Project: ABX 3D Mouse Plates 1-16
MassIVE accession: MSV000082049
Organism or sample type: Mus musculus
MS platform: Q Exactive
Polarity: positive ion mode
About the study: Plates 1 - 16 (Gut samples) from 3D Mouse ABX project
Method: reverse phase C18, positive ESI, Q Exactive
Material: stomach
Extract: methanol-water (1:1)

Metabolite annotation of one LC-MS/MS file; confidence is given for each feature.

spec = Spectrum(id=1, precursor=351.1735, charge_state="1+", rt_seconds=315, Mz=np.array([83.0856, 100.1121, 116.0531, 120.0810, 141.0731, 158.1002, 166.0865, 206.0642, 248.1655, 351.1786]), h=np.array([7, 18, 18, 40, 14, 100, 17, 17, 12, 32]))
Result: Best formula C18H26N2O3S as [M+H]+; not identified further.
Fragment ions: 248.1655 C15H22NO2+; 206.0642 C11H12NOS+; 166.0865 C9H12NO2+; 158.1002 C8H16NS+; 141.0731 C8H13S+; 120.0810 C8H10N+; 116.0531 C5H10NS+; 100.1121 C6H14N+; 83.0856 C6H11+

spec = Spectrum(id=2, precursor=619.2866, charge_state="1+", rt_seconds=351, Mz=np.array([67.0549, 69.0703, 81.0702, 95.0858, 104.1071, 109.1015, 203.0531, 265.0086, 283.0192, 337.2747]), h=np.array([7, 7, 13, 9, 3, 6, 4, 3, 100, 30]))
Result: [M+Na]+ of LPI 18:2, C27H49O12P. Estimated probability 0.91.
Fragment ions: 337.2747 C21H37O3+; 283.0192 C6H13NaO9P+; 109.1015 C8H13+; 95.0858 C7H11+; 81.0702 C6H9+; 69.0703 C5H9+; 67.0549 C5H7+

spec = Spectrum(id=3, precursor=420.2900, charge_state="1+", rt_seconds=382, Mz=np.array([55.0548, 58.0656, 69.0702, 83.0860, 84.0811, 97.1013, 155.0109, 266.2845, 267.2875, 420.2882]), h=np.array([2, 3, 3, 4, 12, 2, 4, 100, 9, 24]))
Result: Precursor ion composition C28H38NO2+; no structure assigned.
Fragment ions: 420.2882 precursor; 84.0811 C5H10N+

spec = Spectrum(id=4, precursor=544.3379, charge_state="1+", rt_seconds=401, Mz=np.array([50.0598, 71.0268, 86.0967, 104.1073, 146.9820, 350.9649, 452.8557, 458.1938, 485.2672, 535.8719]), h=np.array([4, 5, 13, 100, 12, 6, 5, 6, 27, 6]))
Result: [M+Na]+ of LPC 18:1, C26H52NO7P. This ion alone may not settle the call. Estimated probability 0.91.
Fragment ions: 146.9820 C2H5NaO4P+; 104.1073 C5H14NO+; 86.0967 C5H12N+

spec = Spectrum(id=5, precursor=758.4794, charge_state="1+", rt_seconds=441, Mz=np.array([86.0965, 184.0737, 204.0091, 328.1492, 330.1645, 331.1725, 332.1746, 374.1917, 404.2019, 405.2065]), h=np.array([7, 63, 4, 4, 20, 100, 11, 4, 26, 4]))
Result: Formula only (level 4): ion C43H69NO8P+; adduct uncertain.
Fragment ions: 404.2019 C29H26NO+; 374.1917 C28H24N+; 184.0737 C5H15NO4P+; 86.0965 C5H12N+
